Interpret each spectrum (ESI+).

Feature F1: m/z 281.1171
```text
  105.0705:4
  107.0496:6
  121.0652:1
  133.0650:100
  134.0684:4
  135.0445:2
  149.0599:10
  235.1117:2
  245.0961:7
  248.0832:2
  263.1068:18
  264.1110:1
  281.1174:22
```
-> The ion is C18H17O3+. (p = 0.98). It comes off at 254 s.
Annotated peaks: 281.1174 C18H17O3+ (precursor) | 263.1068 C18H15O2+ loss of H2O | 245.0961 C18H13O+ loss of 2 H2O | 149.0599 C9H9O2+ loss of C9H8O | 133.0650 C9H9O+ loss of C9H8O2 | 107.0496 C7H7O+ loss of C11H10O2
Chance of each structure for C18H18O4 [M+H-H2O]+: Enterolactone, O=C1OCC(Cc2cccc(O)c2)C1Cc1cccc(O)c1, p=30% | none of these, p=70%

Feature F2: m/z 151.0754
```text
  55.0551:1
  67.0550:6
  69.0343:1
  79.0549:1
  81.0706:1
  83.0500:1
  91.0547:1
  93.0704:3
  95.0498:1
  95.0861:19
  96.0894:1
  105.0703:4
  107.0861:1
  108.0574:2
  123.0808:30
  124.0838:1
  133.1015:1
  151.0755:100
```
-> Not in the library, but it fragments like 4-Methylcatechol (Cc1ccc(O)c(O)c1) offset by +26.0157 = +C2H2. Likely C9H10O2, observed as [M+H]+. Most simply C2H2 more (two carbons and a double bond), position undetermined. The formula is firmer than the structure. It comes off at 255 s.
Annotated peaks: 151.0755 C9H11O2+ (precursor) | 123.0808 C8H11O+ loss of CO | 107.0861 C8H11+ loss of CO2 | 105.0703 C8H9+ loss of CH2O2 | 95.0861 C7H11+ loss of C2O2 | 95.0498 C6H7O+ loss of C3H4O | 93.0704 C7H9+ loss of C2H2O2 | 83.0500 C5H7O+ loss of C4H4O | 81.0706 C6H9+ loss of C3H2O2 | 79.0549 C6H7+ loss of C3H4O2 | 69.0343 C4H5O+ loss of C5H6O | 67.0550 C5H7+ loss of C4H4O2 | 55.0551 C4H7+ loss of C5H4O2

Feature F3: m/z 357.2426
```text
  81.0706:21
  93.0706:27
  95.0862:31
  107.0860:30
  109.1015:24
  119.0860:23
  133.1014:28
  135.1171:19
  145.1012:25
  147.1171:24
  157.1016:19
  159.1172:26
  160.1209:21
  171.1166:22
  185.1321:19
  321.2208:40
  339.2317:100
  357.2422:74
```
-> The ion is C23H33O3+. (p = 0.99). It comes off at 255 s.
Annotated peaks: 357.2422 C23H33O3+ (precursor) | 339.2317 C23H31O2+ loss of H2O | 185.1321 C14H17+ loss of C9H16O3 | 171.1166 C13H15+ loss of C10H18O3 | 159.1172 C12H15+ loss of C11H18O3 | 157.1016 C12H13+ | 147.1171 C11H15+ | 145.1012 C11H13+ | 135.1171 C10H15+ | 133.1014 C10H13+ | 119.0860 C9H11+ | 109.1015 C8H13+ | 107.0860 C8H11+ | 95.0862 C7H11+ | 93.0706 C7H9+ | 81.0706 C6H9+
Chance of each structure: CC(CC(=O)O)C1CCC2C3C(O)CC4CC(=O)CCC4(C)C3CC(O)C12C as [M+H-2H2O]+, p=21% | CC12CCC(O)CC1=CCC1C2CCC2(C)C1C1CC1C21CCC(=O)O1 as [M+H]+, p=4% | Digitoxigenin, CC12CCC(O)CC1CCC1C2CCC2(C)C(C3=CC(=O)OC3)CCC12O as [M+H-H2O]+, p=3% | none of these, p=72%

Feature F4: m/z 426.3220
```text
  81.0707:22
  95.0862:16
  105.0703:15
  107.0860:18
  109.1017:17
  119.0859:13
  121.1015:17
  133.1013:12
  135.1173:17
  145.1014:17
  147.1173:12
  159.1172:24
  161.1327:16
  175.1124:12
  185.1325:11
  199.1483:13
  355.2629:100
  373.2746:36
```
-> C24H40O5, [M+NH4]+: cholic acid or an isomer (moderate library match). CC(CCC(=O)O)C1CCC2C3C(O)CC4CC(O)CCC4(C)C3CC(O)C12C. It comes off at 260 s.
Annotated peaks: 373.2746 C24H37O3+ loss of 2 H2O + NH3 | 355.2629 C24H35O2+ loss of H9NO3 | 199.1483 C15H19+ | 185.1325 C14H17+ | 161.1327 C12H17+ | 159.1172 C12H15+ | 147.1173 C11H15+ | 145.1014 C11H13+ | 135.1173 C10H15+ | 133.1013 C10H13+ | 121.1015 C9H13+ | 119.0859 C9H11+ | 109.1017 C8H13+ | 107.0860 C8H11+ | 105.0703 C8H9+ | 95.0862 C7H11+ | 81.0707 C6H9+

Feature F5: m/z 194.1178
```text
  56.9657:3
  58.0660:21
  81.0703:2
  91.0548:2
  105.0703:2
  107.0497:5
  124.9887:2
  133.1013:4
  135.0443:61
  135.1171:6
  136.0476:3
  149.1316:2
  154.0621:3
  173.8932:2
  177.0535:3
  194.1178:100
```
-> The ion is C11H16NO2+. (p = 1.00). It comes off at 260 s.
Annotated peaks: 194.1178 C11H16NO2+ (precursor) | 135.1171 C10H15+ loss of CHNO2 | 135.0443 C8H7O2+ loss of C3H9N | 133.1013 C10H13+ loss of CH3NO2 | 107.0497 C7H7O+ loss of C4H9NO | 81.0703 C6H9+ loss of C5H7NO2 | 58.0660 C3H8N+ loss of C8H8O2
Chance of each structure for C11H16NO2 [M]+: (4-carboxyphenyl)methyl-trimethylazanium, C[N+](C)(C)Cc1ccc(C(=O)O)cc1, p=30% | none of these, p=70%

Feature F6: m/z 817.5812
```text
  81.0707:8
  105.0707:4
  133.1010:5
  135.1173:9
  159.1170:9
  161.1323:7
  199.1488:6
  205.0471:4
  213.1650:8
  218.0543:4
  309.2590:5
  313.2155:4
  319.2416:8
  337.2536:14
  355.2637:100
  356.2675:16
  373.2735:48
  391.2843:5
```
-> The ion is C48H81O10+. (p = 1.00). It comes off at 263 s.
Annotated peaks: 391.2843 C24H39O4+ | 373.2735 C24H37O3+ | 355.2637 C24H35O2+ | 337.2536 C24H33O+ | 309.2590 C23H33+ | 213.1650 C16H21+ | 199.1488 C15H19+ | 161.1323 C12H17+ | 159.1170 C12H15+ | 135.1173 C10H15+ | 133.1010 C10H13+ | 105.0707 C8H9+ | 81.0707 C6H9+
Chance of each structure for C24H40O5 [2M+H]+: Muricholic acid, CC(CCC(=O)O)C1CCC2C3C(O)C(O)C4CC(O)CCC4(C)C3CCC12C, p=30% | none of these, p=70%

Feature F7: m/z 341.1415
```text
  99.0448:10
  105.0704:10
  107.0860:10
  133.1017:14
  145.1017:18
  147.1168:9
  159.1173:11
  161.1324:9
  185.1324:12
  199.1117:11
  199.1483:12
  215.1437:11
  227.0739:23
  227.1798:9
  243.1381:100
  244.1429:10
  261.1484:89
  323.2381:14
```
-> The ion is C17H25O5S+. This ion alone may not settle the call. (p = 0.94). It comes off at 264 s.
Annotated peaks: 261.1484 C16H21O3+ loss of CH4O2S | 243.1381 C16H19O2+ loss of CH6O3S | 227.0739 C11H15O3S+ loss of C6H10O2 | 215.1437 C15H19O+ loss of C2H6O4S | 199.1483 C15H19+ loss of C2H6O5S | 199.1117 C14H15O+ loss of C3H10O4S | 185.1324 C14H17+ loss of C3H8O5S | 161.1324 C12H17+ loss of C5H8O5S | 159.1173 C12H15+ loss of C5H10O5S | 147.1168 C11H15+ loss of C6H10O5S | 145.1017 C11H13+ loss of C6H12O5S | 133.1017 C10H13+ | 107.0860 C8H11+ | 105.0704 C8H9+ | 99.0448 C5H7O2+

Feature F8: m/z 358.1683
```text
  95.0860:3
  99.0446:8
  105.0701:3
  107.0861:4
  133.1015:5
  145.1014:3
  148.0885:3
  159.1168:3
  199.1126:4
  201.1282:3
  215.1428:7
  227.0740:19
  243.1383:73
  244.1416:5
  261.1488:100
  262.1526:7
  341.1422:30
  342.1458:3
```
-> Ion C17H28NO5S+, likely [M+NH4]+ of C17H24O5S; structure open. (p = 0.96). It comes off at 264 s.
Annotated peaks: 341.1422 C17H25O5S+ loss of NH3 | 261.1488 C16H21O3+ loss of CH7NO2S | 243.1383 C16H19O2+ loss of CH9NO3S | 227.0740 C11H15O3S+ loss of C6H13NO2 | 215.1428 C15H19O+ loss of C2H9NO4S | 199.1126 C14H15O+ loss of C3H13NO4S | 133.1015 C10H13+ | 99.0446 C5H7O2+

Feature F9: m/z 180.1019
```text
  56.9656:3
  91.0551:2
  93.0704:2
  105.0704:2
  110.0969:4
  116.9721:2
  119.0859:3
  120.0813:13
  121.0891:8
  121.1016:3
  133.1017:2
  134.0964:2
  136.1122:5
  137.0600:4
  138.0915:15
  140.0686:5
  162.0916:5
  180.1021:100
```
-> The ion is C10H14NO2+. (p = 0.99). It comes off at 268 s.
Annotated peaks: 180.1021 C10H14NO2+ (precursor) | 162.0916 C10H12NO+ loss of H2O | 138.0915 C8H12NO+ loss of C2H2O | 137.0600 C8H9O2+ loss of C2H5N | 136.1122 C9H14N+ loss of CO2 | 134.0964 C9H12N+ loss of CH2O2 | 121.1016 C9H13+ loss of CHNO2 | 121.0891 C8H11N+• | 120.0813 C8H10N+ loss of C2H4O2 | 119.0859 C9H11+ loss of CH3NO2 | 110.0969 C7H12N+ loss of C3H2O2 | 105.0704 C8H9+ loss of C2H5NO2 | 93.0704 C7H9+ loss of C3H5NO2 | 91.0551 C7H7+ loss of C3H7NO2

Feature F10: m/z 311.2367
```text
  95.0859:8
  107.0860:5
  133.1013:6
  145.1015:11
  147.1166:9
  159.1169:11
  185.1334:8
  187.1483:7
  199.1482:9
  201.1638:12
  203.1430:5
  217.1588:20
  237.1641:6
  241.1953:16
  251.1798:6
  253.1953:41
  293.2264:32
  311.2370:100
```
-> The ion is C22H31O+. (p = 0.99). It comes off at 269 s.
Annotated peaks: 311.2370 C22H31O+ (precursor) | 293.2264 C22H29+ loss of H2O | 253.1953 C19H25+ loss of C3H6O | 251.1798 C19H23+ loss of C3H8O | 241.1953 C18H25+ loss of C4H6O | 237.1641 C18H21+ loss of C4H10O | 217.1588 C15H21O+ loss of C7H10 | 203.1430 C14H19O+ loss of C8H12 | 201.1638 C15H21+ loss of C7H10O | 199.1482 C15H19+ loss of C7H12O | 187.1483 C14H19+ loss of C8H12O | 185.1334 C14H17+ loss of C8H14O | 159.1169 C12H15+ loss of C10H16O | 147.1166 C11H15+ loss of C11H16O | 145.1015 C11H13+ loss of C11H18O | 133.1013 C10H13+ loss of C12H18O | 107.0860 C8H11+ | 95.0859 C7H11+
Chance of each structure for C22H32O2 [M+H-H2O]+: CC(C=O)C1CCC2C3=CC=C4CC(O)CCC4(C)C3CCC21C, p=30% | CC#CC1(O)CCC2C3CCC4CC(=O)CCC4(C)C3CCC21C, p=3% | none of these, p=67%

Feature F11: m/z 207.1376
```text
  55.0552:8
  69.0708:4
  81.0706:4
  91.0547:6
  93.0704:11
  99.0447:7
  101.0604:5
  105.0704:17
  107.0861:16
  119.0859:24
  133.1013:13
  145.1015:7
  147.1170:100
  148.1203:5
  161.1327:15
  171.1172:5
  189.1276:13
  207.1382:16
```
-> The ion is C13H19O2+. (p = 1.00). It comes off at 270 s.
Annotated peaks: 207.1382 C13H19O2+ (precursor) | 189.1276 C13H17O+ loss of H2O | 171.1172 C13H15+ loss of 2 H2O | 161.1327 C12H17+ loss of CH2O2 | 147.1170 C11H15+ loss of C2H4O2 | 145.1015 C11H13+ loss of C2H6O2 | 133.1013 C10H13+ loss of C3H6O2 | 119.0859 C9H11+ loss of C4H8O2 | 107.0861 C8H11+ loss of C5H8O2 | 105.0704 C8H9+ loss of C5H10O2 | 101.0604 C5H9O2+ loss of C8H10 | 99.0447 C5H7O2+ loss of C8H12 | 93.0704 C7H9+ loss of C6H10O2 | 91.0547 C7H7+ loss of C6H12O2 | 81.0706 C6H9+ loss of C7H10O2 | 69.0708 C5H9+ loss of C8H10O2 | 55.0552 C4H7+ loss of C9H12O2

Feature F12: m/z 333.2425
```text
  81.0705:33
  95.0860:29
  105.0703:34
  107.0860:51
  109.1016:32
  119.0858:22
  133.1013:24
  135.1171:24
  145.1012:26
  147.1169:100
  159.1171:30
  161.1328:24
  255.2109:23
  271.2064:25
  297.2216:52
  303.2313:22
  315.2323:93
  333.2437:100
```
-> Ion C21H33O3+, likely [M+H]+ of C21H32O3; structure open. (p = 0.85). It comes off at 270 s.
Annotated peaks: 333.2437 C21H33O3+ (precursor) | 315.2323 C21H31O2+ loss of H2O | 297.2216 C21H29O+ loss of 2 H2O | 271.2064 C19H27O+ loss of C2H6O2 | 255.2109 C19H27+ loss of C2H6O3 | 161.1328 C12H17+ loss of C9H16O3 | 159.1171 C12H15+ loss of C9H18O3 | 147.1169 C11H15+ loss of C10H18O3 | 145.1012 C11H13+ loss of C10H20O3 | 135.1171 C10H15+ loss of C11H18O3 | 133.1013 C10H13+ | 119.0858 C9H11+ | 109.1016 C8H13+ | 107.0860 C8H11+ | 105.0703 C8H9+ | 95.0860 C7H11+ | 81.0705 C6H9+
Chance of each structure for C21H32O3 [M+H]+: Alfaxalone, CC(=O)C1CCC2C3CCC4CC(O)CCC4(C)C3C(=O)CC12C, p=24% | CC(=O)C1CCC2C3CCC4CCC(O)CC4(C)C3C(=O)CC12C, p=6% | CC(=O)C1CCC2C3CCC4CCCC(O)C4(C)C3C(=O)CC12C, p=5% | CC(=O)C1CCC2C3CCC4CC(O)C(=O)CC4(C)C3CCC12C, p=5% | CC(=O)C1CCC2(C)C(CCC3C4CCC(=O)OC4(C)CCC32)C1 (in silico), p=3% | none of these, p=57%

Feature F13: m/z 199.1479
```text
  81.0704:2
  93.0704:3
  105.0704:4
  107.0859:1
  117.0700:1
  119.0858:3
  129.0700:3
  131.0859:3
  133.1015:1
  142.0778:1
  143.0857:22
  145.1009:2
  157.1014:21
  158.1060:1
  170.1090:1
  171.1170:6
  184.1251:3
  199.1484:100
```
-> The ion is C15H19+. (p = 1.00). It comes off at 271 s.
Annotated peaks: 199.1484 C15H19+ (precursor) | 184.1251 C14H16+• | 171.1170 C13H15+ loss of C2H4 | 157.1014 C12H13+ loss of C3H6 | 145.1009 C11H13+ loss of C4H6 | 143.0857 C11H11+ loss of C4H8 | 133.1015 C10H13+ loss of C5H6 | 131.0859 C10H11+ loss of C5H8 | 129.0700 C10H9+ loss of C5H10 | 119.0858 C9H11+ loss of C6H8 | 117.0700 C9H9+ loss of C6H10 | 107.0859 C8H11+ loss of C7H8 | 105.0704 C8H9+ loss of C7H10 | 93.0704 C7H9+ loss of C8H10 | 81.0704 C6H9+ loss of C9H10

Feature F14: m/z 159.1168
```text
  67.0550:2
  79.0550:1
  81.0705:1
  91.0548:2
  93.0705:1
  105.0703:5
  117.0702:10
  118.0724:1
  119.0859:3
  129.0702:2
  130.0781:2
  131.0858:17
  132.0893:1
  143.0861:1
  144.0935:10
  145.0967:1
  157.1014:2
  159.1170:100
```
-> The ion is C12H15+. (p = 1.00). It comes off at 271 s.
Annotated peaks: 159.1170 C12H15+ (precursor) | 144.0935 C11H12+• | 143.0861 C11H11+ loss of CH4 | 131.0858 C10H11+ loss of C2H4 | 129.0702 C10H9+ loss of C2H6 | 119.0859 C9H11+ loss of C3H4 | 117.0702 C9H9+ loss of C3H6 | 105.0703 C8H9+ loss of C4H6 | 93.0705 C7H9+ loss of C5H6 | 91.0548 C7H7+ loss of C5H8 | 81.0705 C6H9+ loss of C6H6 | 79.0550 C6H7+ loss of C6H8 | 67.0550 C5H7+ loss of C7H8

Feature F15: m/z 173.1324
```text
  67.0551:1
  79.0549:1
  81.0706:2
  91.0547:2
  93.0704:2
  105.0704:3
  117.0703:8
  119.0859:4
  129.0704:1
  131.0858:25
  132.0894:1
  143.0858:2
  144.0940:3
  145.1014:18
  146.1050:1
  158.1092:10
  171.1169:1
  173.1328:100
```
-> The ion is C13H17+. (p = 1.00). It comes off at 272 s.
Annotated peaks: 173.1328 C13H17+ (precursor) | 158.1092 C12H14+• | 145.1014 C11H13+ loss of C2H4 | 144.0940 C11H12+• | 143.0858 C11H11+ loss of C2H6 | 131.0858 C10H11+ loss of C3H6 | 129.0704 C10H9+ loss of C3H8 | 119.0859 C9H11+ loss of C4H6 | 117.0703 C9H9+ loss of C4H8 | 105.0704 C8H9+ loss of C5H8 | 93.0704 C7H9+ loss of C6H8 | 91.0547 C7H7+ loss of C6H10 | 81.0706 C6H9+ loss of C7H8 | 79.0549 C6H7+ loss of C7H10 | 67.0551 C5H7+ loss of C8H10

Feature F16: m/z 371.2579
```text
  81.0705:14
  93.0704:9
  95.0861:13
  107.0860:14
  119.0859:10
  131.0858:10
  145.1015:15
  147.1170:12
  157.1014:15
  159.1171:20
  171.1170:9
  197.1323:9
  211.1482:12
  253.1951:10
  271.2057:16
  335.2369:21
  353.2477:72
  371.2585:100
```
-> The ion is C24H35O3+. (p = 1.00). It comes off at 272 s.
Annotated peaks: 371.2585 C24H35O3+ (precursor) | 353.2477 C24H33O2+ loss of H2O | 335.2369 C24H31O+ loss of 2 H2O | 271.2057 C19H27O+ loss of C5H8O2 | 253.1951 C19H25+ loss of C5H10O3 | 211.1482 C16H19+ loss of C8H16O3 | 197.1323 C15H17+ loss of C9H18O3 | 171.1170 C13H15+ | 159.1171 C12H15+ | 157.1014 C12H13+ | 147.1170 C11H15+ | 145.1015 C11H13+ | 131.0858 C10H11+ | 119.0859 C9H11+ | 107.0860 C8H11+ | 95.0861 C7H11+ | 93.0704 C7H9+ | 81.0705 C6H9+

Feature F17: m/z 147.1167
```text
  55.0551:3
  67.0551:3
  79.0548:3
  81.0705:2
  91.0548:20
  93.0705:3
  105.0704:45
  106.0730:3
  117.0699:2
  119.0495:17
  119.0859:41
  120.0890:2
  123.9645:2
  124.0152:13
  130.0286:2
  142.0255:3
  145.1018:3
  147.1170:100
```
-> The ion is C11H15+. (p = 1.00). It comes off at 273 s.
Annotated peaks: 147.1170 C11H15+ (precursor) | 119.0859 C9H11+ loss of C2H4 | 117.0699 C9H9+ loss of C2H6 | 105.0704 C8H9+ loss of C3H6 | 93.0705 C7H9+ loss of C4H6 | 91.0548 C7H7+ loss of C4H8 | 81.0705 C6H9+ loss of C5H6 | 79.0548 C6H7+ loss of C5H8 | 67.0551 C5H7+ loss of C6H8 | 55.0551 C4H7+ loss of C7H8

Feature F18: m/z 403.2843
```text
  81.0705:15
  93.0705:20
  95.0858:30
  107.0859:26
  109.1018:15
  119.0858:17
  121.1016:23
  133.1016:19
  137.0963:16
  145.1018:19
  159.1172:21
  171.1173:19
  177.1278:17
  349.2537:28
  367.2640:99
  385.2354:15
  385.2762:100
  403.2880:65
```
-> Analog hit: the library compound | CC(CCC(=O)O)C1CCC2C3CC(=O)C4CC(O)CCC4(C)C3CCC12C | [M+H-H2O]+ | delta +30.0106 | +CH2O. Ion formula C25H39O4+. Treat the relationship as a lead only. It comes off at 275 s.
Annotated peaks: 403.2880 C25H39O4+ (precursor) | 385.2762 C25H37O3+ loss of H2O | 367.2640 C25H35O2+ loss of 2 H2O | 349.2537 C25H33O+ loss of 3 H2O | 177.1278 C12H17O+ | 171.1173 C13H15+ | 159.1172 C12H15+ | 145.1018 C11H13+ | 137.0963 C9H13O+ | 133.1016 C10H13+ | 121.1016 C9H13+ | 119.0858 C9H11+ | 109.1018 C8H13+ | 107.0859 C8H11+ | 95.0858 C7H11+

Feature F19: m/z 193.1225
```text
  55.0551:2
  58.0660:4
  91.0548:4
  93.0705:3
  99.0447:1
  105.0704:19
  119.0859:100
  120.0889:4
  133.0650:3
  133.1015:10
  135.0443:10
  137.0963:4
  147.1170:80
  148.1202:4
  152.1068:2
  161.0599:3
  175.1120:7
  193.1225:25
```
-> Ion C12H17O2+, likely [M+H]+ of C12H16O2; structure open. (p = 0.90). It comes off at 275 s.
Annotated peaks: 193.1225 C12H17O2+ (precursor) | 175.1120 C12H15O+ loss of H2O | 147.1170 C11H15+ loss of CH2O2 | 135.0443 C8H7O2+ loss of C4H10 | 133.1015 C10H13+ loss of C2H4O2 | 119.0859 C9H11+ loss of C3H6O2 | 105.0704 C8H9+ loss of C4H8O2 | 91.0548 C7H7+ loss of C5H10O2

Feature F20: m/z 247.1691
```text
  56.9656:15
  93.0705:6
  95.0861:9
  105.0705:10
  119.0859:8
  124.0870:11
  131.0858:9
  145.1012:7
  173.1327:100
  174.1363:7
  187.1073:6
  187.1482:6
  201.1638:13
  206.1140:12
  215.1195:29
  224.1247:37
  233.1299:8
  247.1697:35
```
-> The ion is C16H23O2+. (p = 0.98). It comes off at 276 s.
Annotated peaks: 247.1697 C16H23O2+ (precursor) | 201.1638 C15H21+ loss of CH2O2 | 187.1482 C14H19+ loss of C2H4O2 | 173.1327 C13H17+ loss of C3H6O2 | 145.1012 C11H13+ loss of C5H10O2 | 131.0858 C10H11+ loss of C6H12O2 | 119.0859 C9H11+ loss of C7H12O2 | 105.0705 C8H9+ loss of C8H14O2 | 95.0861 C7H11+ loss of C9H12O2 | 93.0705 C7H9+ loss of C9H14O2

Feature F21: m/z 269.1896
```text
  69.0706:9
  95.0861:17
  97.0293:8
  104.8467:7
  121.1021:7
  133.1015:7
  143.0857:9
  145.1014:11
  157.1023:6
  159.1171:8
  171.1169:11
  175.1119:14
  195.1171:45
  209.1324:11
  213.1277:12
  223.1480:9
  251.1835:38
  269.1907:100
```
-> The ion is C19H25O+. Possibly formed in the source. (p = 0.99). It comes off at 277 s.
Annotated peaks: 269.1907 C19H25O+ (precursor) | 223.1480 C17H19+ loss of C2H6O | 213.1277 C15H17O+ loss of C4H8 | 209.1324 C16H17+ loss of C3H8O | 195.1171 C15H15+ loss of C4H10O | 175.1119 C12H15O+ loss of C7H10 | 171.1169 C13H15+ loss of C6H10O | 159.1171 C12H15+ loss of C7H10O | 157.1023 C12H13+ loss of C7H12O | 145.1014 C11H13+ loss of C8H12O | 143.0857 C11H11+ loss of C8H14O | 133.1015 C10H13+ loss of C9H12O | 121.1021 C9H13+ loss of C10H12O | 95.0861 C7H11+ loss of C12H14O | 69.0706 C5H9+

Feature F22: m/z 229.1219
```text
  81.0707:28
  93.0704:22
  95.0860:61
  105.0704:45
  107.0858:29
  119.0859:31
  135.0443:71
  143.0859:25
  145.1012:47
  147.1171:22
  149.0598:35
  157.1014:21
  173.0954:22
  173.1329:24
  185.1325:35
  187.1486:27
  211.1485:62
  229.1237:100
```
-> The ion is C15H17O2+. (p = 0.96). It comes off at 281 s.
Annotated peaks: 229.1237 C15H17O2+ (precursor) | 185.1325 C14H17+ loss of CO2 | 173.1329 C13H17+ loss of C2O2 | 157.1014 C12H13+ loss of C3H4O2 | 149.0598 C9H9O2+ loss of C6H8 | 147.1171 C11H15+ loss of C4H2O2 | 145.1012 C11H13+ loss of C4H4O2 | 143.0859 C11H11+ loss of C4H6O2 | 135.0443 C8H7O2+ loss of C7H10 | 119.0859 C9H11+ loss of C6H6O2 | 107.0858 C8H11+ loss of C7H6O2 | 105.0704 C8H9+ loss of C7H8O2 | 95.0860 C7H11+ loss of C8H6O2 | 93.0704 C7H9+ loss of C8H8O2 | 81.0707 C6H9+ loss of C9H8O2

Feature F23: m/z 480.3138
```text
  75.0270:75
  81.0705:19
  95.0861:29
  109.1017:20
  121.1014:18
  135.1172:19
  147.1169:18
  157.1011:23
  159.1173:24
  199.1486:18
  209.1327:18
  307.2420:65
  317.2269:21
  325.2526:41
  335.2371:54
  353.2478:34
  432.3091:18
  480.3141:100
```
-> Ion C27H46NO4S+, likely [M+H]+ of C27H45NO4S; structure open. (p = 0.96). It comes off at 284 s.
Annotated peaks: 480.3141 C27H46NO4S+ (precursor) | 353.2478 C24H33O2+ loss of C3H13NO2S | 335.2371 C24H31O+ loss of C3H15NO3S | 325.2526 C23H33O+ loss of C4H13NO3S | 317.2269 C24H29+ loss of C3H17NO4S | 209.1327 C16H17+ | 199.1486 C15H19+ | 159.1173 C12H15+ | 157.1011 C12H13+ | 147.1169 C11H15+ | 135.1172 C10H15+ | 121.1014 C9H13+ | 109.1017 C8H13+ | 95.0861 C7H11+ | 81.0705 C6H9+ | 75.0270 C3H7S+
Chance of each structure for C27H45NO4S [M+H]+: CSCCNC(=O)C=CC(C)C1CCC2C3C(O)C(O)C4CC(O)CCC4(C)C3CCC12C (in silico), p=11% | CSCCNC(=O)CC=C(C)C1CCC2C3C(O)CC4CC(O)CCC4(C)C3CC(O)C12C (in silico), p=4% | none of these, p=85%

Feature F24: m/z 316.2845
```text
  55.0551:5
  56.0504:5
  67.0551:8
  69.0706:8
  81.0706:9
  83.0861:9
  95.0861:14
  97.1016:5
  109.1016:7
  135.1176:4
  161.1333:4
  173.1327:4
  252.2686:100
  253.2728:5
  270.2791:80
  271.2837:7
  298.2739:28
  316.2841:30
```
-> Ion C18H38NO3+, likely [M+H]+ of C18H37NO3; structure open. (p = 0.99). It comes off at 286 s.
Annotated peaks: 316.2841 C18H38NO3+ (precursor) | 298.2739 C18H36NO2+ loss of H2O | 270.2791 C17H36NO+ loss of CH2O2 | 252.2686 C17H34N+ loss of CH2O2 + H2O | 173.1327 C13H17+ loss of C5H21NO3 | 161.1333 C12H17+ loss of C6H21NO3 | 135.1176 C10H15+ loss of C8H23NO3 | 109.1016 C8H13+ | 97.1016 C7H13+ | 95.0861 C7H11+ | 83.0861 C6H11+ | 81.0706 C6H9+ | 69.0706 C5H9+ | 67.0551 C5H7+ | 56.0504 C3H6N+ | 55.0551 C4H7+
Chance of each structure for C18H37NO3 [M+H]+: 2-amino-3-hydroxyoctadecanoic acid, CCCCCCCCCCCCCCCC(O)C(N)C(=O)O, p=30% | 2-amino-18-hydroxyoctadecanoic acid, NC(CCCCCCCCCCCCCCCCO)C(=O)O, p=11% | 2-amino-12-hydroxyoctadecanoic acid, CCCCCCC(O)CCCCCCCCCC(N)C(=O)O, p=6% | none of these, p=53%

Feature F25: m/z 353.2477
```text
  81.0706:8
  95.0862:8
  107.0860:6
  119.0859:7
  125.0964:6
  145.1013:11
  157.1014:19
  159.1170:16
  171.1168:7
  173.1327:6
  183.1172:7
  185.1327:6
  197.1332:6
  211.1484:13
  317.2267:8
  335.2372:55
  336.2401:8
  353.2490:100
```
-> The ion is C24H33O2+. Possibly formed in the source. (p = 0.99). It comes off at 290 s.
Annotated peaks: 353.2490 C24H33O2+ (precursor) | 335.2372 C24H31O+ loss of H2O | 317.2267 C24H29+ loss of 2 H2O | 211.1484 C16H19+ loss of C8H14O2 | 197.1332 C15H17+ loss of C9H16O2 | 185.1327 C14H17+ loss of C10H16O2 | 183.1172 C14H15+ loss of C10H18O2 | 173.1327 C13H17+ loss of C11H16O2 | 171.1168 C13H15+ loss of C11H18O2 | 159.1170 C12H15+ loss of C12H18O2 | 157.1014 C12H13+ loss of C12H20O2 | 145.1013 C11H13+ | 125.0964 C8H13O+ | 119.0859 C9H11+ | 107.0860 C8H11+ | 95.0862 C7H11+ | 81.0706 C6H9+

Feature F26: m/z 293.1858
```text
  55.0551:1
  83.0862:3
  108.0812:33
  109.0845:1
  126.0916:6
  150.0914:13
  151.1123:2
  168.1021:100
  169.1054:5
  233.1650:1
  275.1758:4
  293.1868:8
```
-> The ion is C16H25N2O3+. (p = 0.98). It comes off at 294 s.
Annotated peaks: 293.1868 C16H25N2O3+ (precursor) | 275.1758 C16H23N2O2+ loss of H2O | 168.1021 C9H14NO2+ loss of C7H11NO | 150.0914 C9H12NO+ loss of C7H13NO2 | 126.0916 C7H12NO+ loss of C9H13NO2 | 108.0812 C7H10N+ loss of C9H15NO3

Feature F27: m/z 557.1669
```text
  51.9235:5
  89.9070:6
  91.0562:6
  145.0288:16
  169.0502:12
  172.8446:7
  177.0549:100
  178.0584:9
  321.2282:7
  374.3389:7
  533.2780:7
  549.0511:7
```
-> No annotation. It comes off at 296 s.

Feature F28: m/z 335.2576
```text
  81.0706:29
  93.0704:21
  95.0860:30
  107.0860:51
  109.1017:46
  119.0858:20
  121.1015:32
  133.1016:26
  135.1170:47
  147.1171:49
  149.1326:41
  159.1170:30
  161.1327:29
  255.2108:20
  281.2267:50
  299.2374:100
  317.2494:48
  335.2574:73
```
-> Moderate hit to 11-Keto-pregnanediol, CC(O)C1CCC2C3CCC4CC(O)CCC4(C)C3C(=O)CC12C; C21H34O3 as [M+H]+. The formula is firmer than the structure. It comes off at 297 s.
Annotated peaks: 335.2574 C21H35O3+ (precursor) | 317.2494 C21H33O2+ loss of H2O | 299.2374 C21H31O+ loss of 2 H2O | 281.2267 C21H29+ loss of 3 H2O | 255.2108 C19H27+ loss of C2H8O3 | 161.1327 C12H17+ loss of C9H18O3 | 159.1170 C12H15+ loss of C9H20O3 | 149.1326 C11H17+ loss of C10H18O3 | 147.1171 C11H15+ loss of C10H20O3 | 135.1170 C10H15+ | 133.1016 C10H13+ | 121.1015 C9H13+ | 119.0858 C9H11+ | 109.1017 C8H13+ | 107.0860 C8H11+ | 95.0860 C7H11+

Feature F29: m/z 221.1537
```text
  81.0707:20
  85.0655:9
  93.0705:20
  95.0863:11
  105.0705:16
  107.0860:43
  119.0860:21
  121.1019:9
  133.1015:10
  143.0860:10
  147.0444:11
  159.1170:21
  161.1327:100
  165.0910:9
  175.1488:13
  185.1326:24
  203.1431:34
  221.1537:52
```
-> The ion is C14H21O2+. (p = 1.00). It comes off at 299 s.
Annotated peaks: 221.1537 C14H21O2+ (precursor) | 203.1431 C14H19O+ loss of H2O | 185.1326 C14H17+ loss of 2 H2O | 175.1488 C13H19+ loss of CH2O2 | 165.0910 C10H13O2+ loss of C4H8 | 161.1327 C12H17+ loss of C2H4O2 | 159.1170 C12H15+ loss of C2H6O2 | 143.0860 C11H11+ loss of C3H10O2 | 133.1015 C10H13+ loss of C4H8O2 | 121.1019 C9H13+ loss of C5H8O2 | 119.0860 C9H11+ loss of C5H10O2 | 107.0860 C8H11+ loss of C6H10O2 | 105.0705 C8H9+ loss of C6H12O2 | 95.0863 C7H11+ loss of C7H10O2 | 93.0705 C7H9+ loss of C7H12O2 | 85.0655 C5H9O+ loss of C9H12O | 81.0707 C6H9+ loss of C8H12O2

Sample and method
Organism or sample type: Rattus norvegicus
Mass spectrometer: Q Exactive
Preparation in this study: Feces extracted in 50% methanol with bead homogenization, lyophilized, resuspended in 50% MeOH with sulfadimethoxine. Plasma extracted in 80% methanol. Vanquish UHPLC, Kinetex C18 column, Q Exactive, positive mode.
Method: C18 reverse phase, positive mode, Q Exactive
Time: time point 3
Strain: Sprague Dawley
Treatment: control diet
Extract: methanol-water methanol-water (1:1)
Latitude and longitude as deposited: 42.06 N, 87.67 W
Material: feces
Sleep: ad libitum
Study: ONR Primary - Stool and Plasma
